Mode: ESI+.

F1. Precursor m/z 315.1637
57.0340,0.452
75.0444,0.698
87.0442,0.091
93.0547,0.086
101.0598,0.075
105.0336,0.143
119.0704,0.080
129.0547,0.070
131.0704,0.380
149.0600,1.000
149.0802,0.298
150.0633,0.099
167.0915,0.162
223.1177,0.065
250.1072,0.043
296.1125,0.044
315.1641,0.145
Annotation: Likely formula C12H26O9 ([M+H]+, ion C12H27O9+). Likely class: Glycerolipids. Confidence 0.96. RT = 23 s.
Possible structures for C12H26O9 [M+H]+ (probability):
  OCC(O)COCC(O)COCC(O)COCC(O)CO 0.24
  OCC(O)COCC(O)COCC(CO)OCC(O)CO 0.12
  3-[2,3-bis(2,3-dihydroxypropoxy)propoxy]propane-1,2-diol, OCC(O)COCC(COCC(O)CO)OCC(O)CO 0.11
  OCC(O)COC(CO)COCC(CO)OCC(O)CO 0.04
  something else 0.49

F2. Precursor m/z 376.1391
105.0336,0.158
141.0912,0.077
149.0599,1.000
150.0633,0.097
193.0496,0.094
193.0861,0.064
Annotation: Likely formula C19H18O7 ([M+NH4]+, ion C19H22NO7+). Likely class: Benzene and substituted derivatives. Confidence 0.96. RT = 196 s

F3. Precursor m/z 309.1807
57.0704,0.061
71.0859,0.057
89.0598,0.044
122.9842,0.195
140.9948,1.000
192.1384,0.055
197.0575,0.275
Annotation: Fragment formulas: 197.0575 C6H14O5P+, 140.9948 C2H6O5P+. Likely formula C14H29O5P ([M+H]+, ion C14H30O5P+). Likely class: Organic phosphonic acids and derivatives. Confidence 0.94. RT = 240 s

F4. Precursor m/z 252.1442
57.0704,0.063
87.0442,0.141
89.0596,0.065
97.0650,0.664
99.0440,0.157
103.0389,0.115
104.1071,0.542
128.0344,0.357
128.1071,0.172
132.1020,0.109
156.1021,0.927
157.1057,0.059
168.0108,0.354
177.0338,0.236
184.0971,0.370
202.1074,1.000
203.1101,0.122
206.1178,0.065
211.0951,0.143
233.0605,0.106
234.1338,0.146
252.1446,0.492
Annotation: Tentative composition C10H22NO6+. Another ion of the same compound would help confirm this. Confidence 0.66. RT = 32 s

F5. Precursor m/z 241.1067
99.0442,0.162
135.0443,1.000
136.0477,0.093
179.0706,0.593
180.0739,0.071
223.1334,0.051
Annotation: Assigned ions: 179.0706 C10H11O3+, 135.0443 C8H7O2+. Likely formula C12H16O5 ([M+H]+, ion C12H17O5+). Likely class: Benzene and substituted derivatives. Confidence 1.00. RT = 118 s

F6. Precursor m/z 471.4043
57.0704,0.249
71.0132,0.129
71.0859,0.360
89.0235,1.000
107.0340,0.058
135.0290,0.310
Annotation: Assigned ions: 89.0235 C3H5O3+, 71.0859 C5H11+. Ion formula C28H55O5+; adduct and structure open. Confidence 0.99. RT = 384 s

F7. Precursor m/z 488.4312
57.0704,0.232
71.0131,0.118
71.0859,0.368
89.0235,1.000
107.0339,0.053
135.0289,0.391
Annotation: Fragments: 135.0289 C4H7O5+, 107.0339 C3H7O4+, 89.0235 C3H5O3+, 71.0859 C5H11+, 71.0131 C3H3O2+, 57.0704 C4H9+. Likely formula C28H54O5 ([M+NH4]+, ion C28H58NO5+). Confidence 0.97. RT = 384 s

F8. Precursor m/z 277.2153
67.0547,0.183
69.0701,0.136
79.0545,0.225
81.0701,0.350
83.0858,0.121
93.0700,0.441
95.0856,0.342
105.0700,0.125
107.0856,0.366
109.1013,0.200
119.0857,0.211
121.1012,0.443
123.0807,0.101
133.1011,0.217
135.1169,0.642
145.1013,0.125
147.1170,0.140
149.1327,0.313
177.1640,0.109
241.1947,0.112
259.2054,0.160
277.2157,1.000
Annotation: Assigned ions: 135.1169 C10H15+, 121.1012 C9H13+, 107.0856 C8H11+, 95.0856 C7H11+, 93.0700 C7H9+, 81.0701 C6H9+. Lipid FA 18:3;O (C18H30O3, [M+H-H2O]+), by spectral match. Compound class: fatty acid. RT = 201 s

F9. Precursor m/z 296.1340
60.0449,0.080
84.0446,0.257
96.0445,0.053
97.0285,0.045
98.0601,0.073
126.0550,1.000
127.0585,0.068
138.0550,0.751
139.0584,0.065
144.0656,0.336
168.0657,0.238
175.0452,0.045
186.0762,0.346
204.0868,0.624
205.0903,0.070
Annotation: Likely formula C11H21NO8 ([M+H]+, ion C11H22NO8+). Likely class: Organooxygen compounds. Confidence 0.99. RT = 19 s

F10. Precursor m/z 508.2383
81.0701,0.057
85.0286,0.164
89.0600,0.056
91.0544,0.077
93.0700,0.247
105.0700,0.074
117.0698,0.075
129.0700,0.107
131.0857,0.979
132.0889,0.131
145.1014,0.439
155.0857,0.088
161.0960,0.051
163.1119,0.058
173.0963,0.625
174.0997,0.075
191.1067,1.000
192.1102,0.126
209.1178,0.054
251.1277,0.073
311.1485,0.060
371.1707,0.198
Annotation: Assigned ions: 191.1067 C12H15O2+, 131.0857 C10H11+. Likely formula C22H34O12 ([M+NH4]+, ion C22H38NO12+). Confidence 0.99. RT = 173 s

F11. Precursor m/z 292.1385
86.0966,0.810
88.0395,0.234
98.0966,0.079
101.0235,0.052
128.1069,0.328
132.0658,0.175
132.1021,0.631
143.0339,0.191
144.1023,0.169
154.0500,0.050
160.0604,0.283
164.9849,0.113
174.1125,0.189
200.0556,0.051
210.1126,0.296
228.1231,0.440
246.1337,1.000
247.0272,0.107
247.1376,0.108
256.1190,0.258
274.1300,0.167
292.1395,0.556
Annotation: Main product ions: 246.1337 C11H20NO5+, 228.1231 C11H18NO4+, 132.1021 C6H14NO2+, 86.0966 C5H12N+. Likely formula C12H21NO7 ([M+H]+, ion C12H22NO7+). Likely class: Carboxylic acids and derivatives. Confidence 0.78. RT = 28 s.
Possible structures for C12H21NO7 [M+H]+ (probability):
  CC(C)CC(N=CC1(O)OCC(O)C(O)C1O)C(=O)O 0.06
  CC(C)CC(NCC1(O)OC(CO)C(=O)C1O)C(=O)O (in silico) 0.04
  something else 0.90

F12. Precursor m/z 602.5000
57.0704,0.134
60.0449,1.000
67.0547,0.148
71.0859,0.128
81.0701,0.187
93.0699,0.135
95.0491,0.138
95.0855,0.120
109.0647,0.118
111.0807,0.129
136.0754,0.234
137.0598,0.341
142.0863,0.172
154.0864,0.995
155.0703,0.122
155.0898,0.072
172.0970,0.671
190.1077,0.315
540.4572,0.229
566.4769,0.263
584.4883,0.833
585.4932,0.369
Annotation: Assigned ions: 154.0864 C8H12NO2+, 60.0449 C2H6NO+. Tentative composition C34H68NO7+. Confidence 0.60. RT = 352 s

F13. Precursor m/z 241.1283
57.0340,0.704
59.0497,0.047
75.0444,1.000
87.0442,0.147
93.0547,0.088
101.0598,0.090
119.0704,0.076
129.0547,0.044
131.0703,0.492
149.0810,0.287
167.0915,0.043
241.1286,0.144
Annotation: Fragment formulas: 149.0810 C6H13O4+, 131.0703 C6H11O3+, 101.0598 C5H9O2+, 87.0442 C4H7O2+, 75.0444 C3H7O2+, 57.0340 C3H5O+. Ion formula C9H21O7+; adduct and structure open. Likely class: Glycerolipids. Confidence 1.00. RT = 21 s

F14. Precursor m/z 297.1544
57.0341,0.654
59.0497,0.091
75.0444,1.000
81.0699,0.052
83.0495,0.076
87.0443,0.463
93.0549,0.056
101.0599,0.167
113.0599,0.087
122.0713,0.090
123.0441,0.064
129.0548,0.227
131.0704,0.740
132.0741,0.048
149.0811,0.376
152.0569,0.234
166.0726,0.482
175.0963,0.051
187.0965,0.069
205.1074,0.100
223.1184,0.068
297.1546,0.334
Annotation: Main product ions: 131.0704 C6H11O3+, 87.0443 C4H7O2+, 75.0444 C3H7O2+, 57.0341 C3H5O+. Ion formula C12H25O8+; adduct and structure open. Confidence 0.97. RT = 29 s

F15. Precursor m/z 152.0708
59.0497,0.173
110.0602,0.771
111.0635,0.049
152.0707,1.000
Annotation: Main product ions: 110.0602 C6H8NO+, 59.0497 C3H7O+. Ion formula C8H10NO2+; adduct and structure open. Likely class: Phenols. Confidence 1.00. RT = 45 s

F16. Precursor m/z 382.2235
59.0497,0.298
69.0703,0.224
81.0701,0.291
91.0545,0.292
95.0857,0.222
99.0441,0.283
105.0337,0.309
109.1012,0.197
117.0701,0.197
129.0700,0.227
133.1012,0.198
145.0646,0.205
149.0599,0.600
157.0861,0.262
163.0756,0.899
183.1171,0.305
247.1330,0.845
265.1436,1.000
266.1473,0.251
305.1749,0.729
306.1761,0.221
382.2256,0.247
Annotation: Fragment formulas: 265.1436 C15H21O4+, 247.1330 C15H19O3+, 163.0756 C10H11O2+. Likely formula C20H28O6 ([M+NH4]+, ion C20H32NO6+). Confidence 0.98. RT = 216 s

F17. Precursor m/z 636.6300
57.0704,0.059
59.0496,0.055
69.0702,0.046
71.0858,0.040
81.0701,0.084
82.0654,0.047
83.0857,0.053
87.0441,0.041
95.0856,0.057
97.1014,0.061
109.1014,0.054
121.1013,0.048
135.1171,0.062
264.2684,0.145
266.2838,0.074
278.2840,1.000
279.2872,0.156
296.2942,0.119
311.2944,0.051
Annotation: Fragments: 296.2942 C19H38NO+, 278.2840 C19H36N+, 264.2684 C18H34N+, 81.0701 C6H9+. Likely formula C41H81NO3 ([M+H]+, ion C41H82NO3+). Likely class: Sphingolipids. Confidence 0.94. RT = 354 s

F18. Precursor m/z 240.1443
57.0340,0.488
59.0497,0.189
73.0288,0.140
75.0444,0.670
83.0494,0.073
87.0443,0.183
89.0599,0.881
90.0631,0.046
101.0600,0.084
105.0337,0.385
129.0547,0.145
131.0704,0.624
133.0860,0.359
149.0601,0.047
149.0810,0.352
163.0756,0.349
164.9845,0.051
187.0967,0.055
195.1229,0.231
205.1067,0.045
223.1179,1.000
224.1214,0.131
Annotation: Peaks explained: 223.1179 C9H19O6+, 131.0704 C6H11O3+, 105.0337 C7H5O+, 89.0599 C4H9O2+, 75.0444 C3H7O2+, 57.0340 C3H5O+. Ion formula C9H22NO6+; adduct and structure open. Confidence 0.99. RT = 25 s

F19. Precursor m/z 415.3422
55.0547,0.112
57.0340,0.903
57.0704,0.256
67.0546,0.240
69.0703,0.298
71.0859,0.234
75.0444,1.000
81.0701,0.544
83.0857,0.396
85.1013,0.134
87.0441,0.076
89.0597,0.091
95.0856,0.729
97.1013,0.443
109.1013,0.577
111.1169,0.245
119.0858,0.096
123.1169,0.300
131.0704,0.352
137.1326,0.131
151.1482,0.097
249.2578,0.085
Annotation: Fragment formulas: 109.1013 C8H13+, 95.0856 C7H11+, 75.0444 C3H7O2+, 57.0340 C3H5O+. Ion formula C24H47O5+; adduct and structure open. Likely class: Glycerolipids. Confidence 0.99. RT = 301 s

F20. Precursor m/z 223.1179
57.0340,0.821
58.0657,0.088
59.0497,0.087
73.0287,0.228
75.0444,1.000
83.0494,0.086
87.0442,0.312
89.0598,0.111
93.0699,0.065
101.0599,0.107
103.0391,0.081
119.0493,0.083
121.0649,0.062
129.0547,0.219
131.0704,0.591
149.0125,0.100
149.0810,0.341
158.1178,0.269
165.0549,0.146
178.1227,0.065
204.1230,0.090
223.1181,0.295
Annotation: Ion formula C9H19O6+; adduct and structure open. Confidence 1.00. Possibly an in-source product of F18. RT = 25 s

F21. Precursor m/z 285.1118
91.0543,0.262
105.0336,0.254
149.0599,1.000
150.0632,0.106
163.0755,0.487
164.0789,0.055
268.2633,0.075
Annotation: Peaks explained: 163.0755 C10H11O2+, 149.0599 C9H9O2+. Likely formula C17H16O4 ([M+H]+, ion C17H17O4+). Confidence 0.96. RT = 217 s.
Possible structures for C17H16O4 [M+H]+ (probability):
  2-(2-phenylacetyl)oxyethyl benzoate, O=C(Cc1ccccc1)OCCOC(=O)c1ccccc1 0.49
  something else 0.51

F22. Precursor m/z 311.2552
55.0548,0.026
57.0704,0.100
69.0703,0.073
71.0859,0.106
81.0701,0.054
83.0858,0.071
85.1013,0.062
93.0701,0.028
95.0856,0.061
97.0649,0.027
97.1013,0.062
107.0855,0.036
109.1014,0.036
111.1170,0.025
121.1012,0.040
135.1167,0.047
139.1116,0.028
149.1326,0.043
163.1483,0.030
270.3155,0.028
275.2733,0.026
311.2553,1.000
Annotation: Likely formula C17H36O3 ([M+Na]+, ion C17H36NaO3+). Another ion of the same compound would help confirm this. Confidence 0.91. RT = 293 s

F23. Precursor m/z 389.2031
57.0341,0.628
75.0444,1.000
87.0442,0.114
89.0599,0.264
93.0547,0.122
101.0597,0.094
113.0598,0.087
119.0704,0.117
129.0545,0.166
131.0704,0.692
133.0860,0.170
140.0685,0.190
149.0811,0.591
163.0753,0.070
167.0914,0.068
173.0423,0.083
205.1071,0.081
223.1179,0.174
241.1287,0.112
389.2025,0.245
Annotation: Main product ions: 223.1179 C9H19O6+, 149.0811 C6H13O4+, 131.0704 C6H11O3+, 89.0599 C4H9O2+, 75.0444 C3H7O2+, 57.0341 C3H5O+. Likely formula C15H32O11 ([M+H]+, ion C15H33O11+). Likely class: Glycerolipids. Confidence 0.99. RT = 29 s.
Possible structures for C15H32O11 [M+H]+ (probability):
  OCC(O)COCC(O)COCC(O)COCC(O)COCC(O)CO 0.10
  OCC(O)COCC(COCC(CO)OCC(O)CO)OCC(O)CO 0.05
  something else 0.85

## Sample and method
Source: Homo sapiens
MS platform: Q Exactive
Run details: material: feces; extract: ethanol-water (9:1); time: day 6; method: C18 reverse phase, positive ESI, Q Exactive
